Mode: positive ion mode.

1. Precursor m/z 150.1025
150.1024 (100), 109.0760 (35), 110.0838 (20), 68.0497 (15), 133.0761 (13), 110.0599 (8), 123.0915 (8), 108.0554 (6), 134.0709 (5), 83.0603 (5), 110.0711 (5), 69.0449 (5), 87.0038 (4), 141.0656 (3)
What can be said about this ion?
Ion formula C8H12N3+; adduct and structure open. (p = 1.00). Eluted at 9.8 min.
Fragment ions: m/z 150.1024 C8H12N3+ (precursor); m/z 134.0709 C7H8N3+ loss of CH4; m/z 133.0761 C8H9N2+ loss of NH3; m/z 123.0915 C7H11N2+ loss of HCN; m/z 110.0711 C5H8N3+ loss of C3H4; m/z 109.0760 C6H9N2+ loss of C2H3N; m/z 108.0554 C5H6N3+ loss of C3H6; m/z 83.0603 C4H7N2+ loss of C4H5N; m/z 69.0449 C3H5N2+ loss of C5H7N; m/z 68.0497 C4H6N+ loss of C4H6N2

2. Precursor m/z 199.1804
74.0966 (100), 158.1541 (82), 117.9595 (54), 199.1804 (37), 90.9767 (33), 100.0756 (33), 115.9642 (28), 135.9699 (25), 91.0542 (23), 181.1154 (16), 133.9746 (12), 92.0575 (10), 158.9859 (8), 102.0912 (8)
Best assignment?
Ion formula C11H23N2O+; adduct and structure open. Likely class: Organic carbonic acids and derivatives. (p = 0.96). Eluted at 9.8 min.
Fragment ions: m/z 199.1804 C11H23N2O+ (precursor); m/z 158.1541 C9H20NO+ loss of C2H3N; m/z 102.0912 C5H12NO+ loss of C6H11N; m/z 100.0756 C5H10NO+ loss of C6H13N; m/z 91.0542 C7H7+; m/z 74.0966 C4H12N+

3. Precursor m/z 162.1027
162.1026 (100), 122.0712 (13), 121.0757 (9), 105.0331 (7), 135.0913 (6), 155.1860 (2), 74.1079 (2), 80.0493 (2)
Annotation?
Ion formula C9H12N3+; adduct and structure open. (p = 1.00). Eluted at 9.8 min.
Fragment ions: m/z 162.1026 C9H12N3+ (precursor); m/z 135.0913 C8H11N2+ loss of HCN; m/z 122.0712 C6H8N3+ loss of C3H4; m/z 121.0757 C7H9N2+ loss of C2H3N; m/z 105.0331 C5H3N3+•; m/z 80.0493 C5H6N+ loss of C4H6N2

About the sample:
MS platform: Q Exactive
Method: C18 RP-UHPLC positive, Q Exactive
Run type: blank
Study: cheese cultures - Jan 2018
Tags: cheese, bacteria, fungi, untargeted
